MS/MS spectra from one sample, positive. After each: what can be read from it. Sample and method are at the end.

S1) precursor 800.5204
strong (>30%): 184.0742
medium (5-30%): 146.9822 [C2H5NaO4P+] 185.0779 407.3169 408.3197 617.4564 618.4595 741.4475 [C41H67NaO8P+ loss of C3H9N] 742.4474 [C40H66NNaO8P+ loss of C4H10] 800.5208 [precursor]
weak (<5%): 195.0024 311.2601 333.2809 487.2878 488.2949 595.4744 619.4592 655.5645 656.5740 797.5160
What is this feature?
Composition C44H76NNaO8P+; not identified further. Estimated probability 0.98. It comes off at 612 s.

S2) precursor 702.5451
strong (>30%): 339.2903 [C21H39O3+]
medium (5-30%): 121.1013 [C9H13+] 184.0747 265.2554 [C18H33O+] 266.2915 279.2683 308.3007 311.2550 313.2769 [C19H37O3+] 340.2965 364.2631 [C18H39NO4P+] 384.3254 401.3520 561.5220 562.5164 665.5988 666.6016 698.9606 699.4742 699.9832 700.4804
weak (<5%): 111.1180 [C8H15+] 385.3293
What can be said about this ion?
Composition C39H77NO7P+; not identified further. Class: Glycerophospholipids. Estimated probability 1.00. It comes off at 579 s.

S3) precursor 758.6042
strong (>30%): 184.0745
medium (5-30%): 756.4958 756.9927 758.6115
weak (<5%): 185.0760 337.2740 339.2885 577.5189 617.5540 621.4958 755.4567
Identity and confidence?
The ion is best explained as C43H85NO7P+. It comes off at 614 s.

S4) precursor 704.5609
strong (>30%): 563.5415 [C37H71O3+] 564.5461
medium (5-30%): 184.0743 308.2954 [C20H38NO+] 339.2890 561.5230 565.5476
weak (<5%): 85.1023 99.1173 109.1003 111.1157 127.1474 135.1173 141.1644 151.1523 155.1805 169.1989 265.2571 280.2656 309.3027 311.2604 313.2754 340.2988 562.5213
Best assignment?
Composition C39H79NO7P+; not identified further. Class: Glycerophospholipids. Estimated probability 0.99. It comes off at 620 s.

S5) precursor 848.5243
strong (>30%): 184.0746
medium (5-30%): 146.9826 [C2H5NaO4P+] 185.0775 665.4574 666.4583 789.4504 [C45H67NaO8P+ loss of C3H9N] 790.4549 830.5750 848.5247 [precursor]
weak (<5%): 86.1000 164.9947 196.0738 487.2227 643.4782 644.4673 651.5361 663.4948 667.4529 673.5159 733.5177 786.4743 791.4445 797.5129 831.5781 835.6118
Best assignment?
Composition C48H76NNaO8P+; not identified further. Class: Glycerophospholipids. Estimated probability 0.93. It comes off at 582 s.

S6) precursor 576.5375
strong (>30%): 257.2265 274.2540 [C19H32N+] 284.2963 [C18H38NO+]
medium (5-30%): 81.0685 95.0873 109.1026 [C8H13+] 119.0864 [C9H11+] 123.1177 [C9H15+] 133.0985 135.1197 136.1113 145.1023 [C11H13+] 159.1179 [C12H15+] 173.1326 [C13H17+] 179.1812 [C13H23+] 231.2141 258.2321 275.2553 285.2978 292.2658 [C19H34NO+] 380.3510 540.5182 [C37H66NO+ loss of 2 H2O] 558.5270 [C37H68NO2+ loss of H2O]
weak (<5%): 121.1002 131.0862 [C10H11+] 203.1788 276.2430 362.3405
Annotation?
Ion C37H70NO3+, likely [M+H]+ of C37H69NO3; structure open. Class: Sphingolipids. Estimated probability 0.96. It comes off at 689 s.

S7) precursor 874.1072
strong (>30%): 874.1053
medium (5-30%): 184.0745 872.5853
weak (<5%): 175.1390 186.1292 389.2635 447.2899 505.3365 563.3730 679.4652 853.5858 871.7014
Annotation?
Unknown. It comes off at 643 s.

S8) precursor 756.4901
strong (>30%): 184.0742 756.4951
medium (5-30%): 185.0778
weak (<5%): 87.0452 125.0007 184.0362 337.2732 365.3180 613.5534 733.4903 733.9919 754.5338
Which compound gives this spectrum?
No annotation. It comes off at 617 s.

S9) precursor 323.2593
strong (>30%): 305.2484 [C20H33O2+ loss of H2O] 323.2592 [precursor]
medium (5-30%): 93.0712 [C7H9+] 95.0868 [C7H11+] 107.0874 109.1025 [C8H13+] 121.1029 [C9H13+] 123.1169 [C9H15+] 125.0958 133.1018 [C10H13+] 135.1184 [C10H15+] 137.0974 [C9H13O+] 139.1127 [C9H15O+] 147.1192 149.1348 151.1126 [C10H15O+] 153.1292 [C10H17O+] 277.2538 [C19H33O+ loss of CH2O2] 306.2533
weak (<5%): 81.0700 [C6H9+] 97.0667 109.0654 [C7H9O+] 119.0841 123.0821 [C8H11O+] 137.1332 [C10H17+] 165.1288 [C11H17O+] 179.1445 [C12H19O+] 281.2118
Best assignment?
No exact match. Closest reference: 6-Oxocativic acid, CC1=CC(=O)C2C(C)(C)CCCC2(C)C1CCC(C)CC(=O)O ([M+H]+ 321.2424), shifted by +2.0157 (+H2). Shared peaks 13, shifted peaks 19. Likely C20H34O3, observed as [M+H]+. Treat the relationship as a lead only. It comes off at 520 s.

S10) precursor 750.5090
strong (>30%): 184.0743 609.4888
medium (5-30%): 185.0765 325.2757 [C20H37O3+] 359.2602 [C23H35O3+] 360.2627 610.4926 611.4973
weak (<5%): 97.1013 107.0882 145.1017 149.1325 186.0778 201.1663 251.2363 294.2775 326.2769 328.2635 361.2693 577.5206 707.5082 747.6085
Best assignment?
Composition C42H73NO8P+; not identified further. Estimated probability 0.96. It comes off at 615 s.

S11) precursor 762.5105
strong (>30%): 184.0742 621.4913 [C41H65O4+]
medium (5-30%): 185.0782 577.5239 [C37H69O4+] 622.4917 623.4962
weak (<5%): 108.0876 115.0777 117.0908 121.1013 125.0007 135.1180 157.1234 175.1334 233.1720 311.2574 385.2756 578.5227 707.4968 759.6018
Best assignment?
Composition C43H73NO8P+; not identified further. Estimated probability 0.98. It comes off at 608 s.

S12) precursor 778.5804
strong (>30%): 184.0750
medium (5-30%): 185.0773 387.2898 [C25H39O3+] 637.5573 638.5591
weak (<5%): 155.1841 354.2788 385.2831 393.3079 603.5380 639.5644 762.5433 775.6078
Best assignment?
Composition C45H81NO7P+; not identified further. Estimated probability 0.91. It comes off at 555 s.

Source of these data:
Source given for the study: food metagenome
Instrument: maXis
Material: kaplin smelt 18
Method: dilution 5x
Study: GFOP - subsets - Qemistree
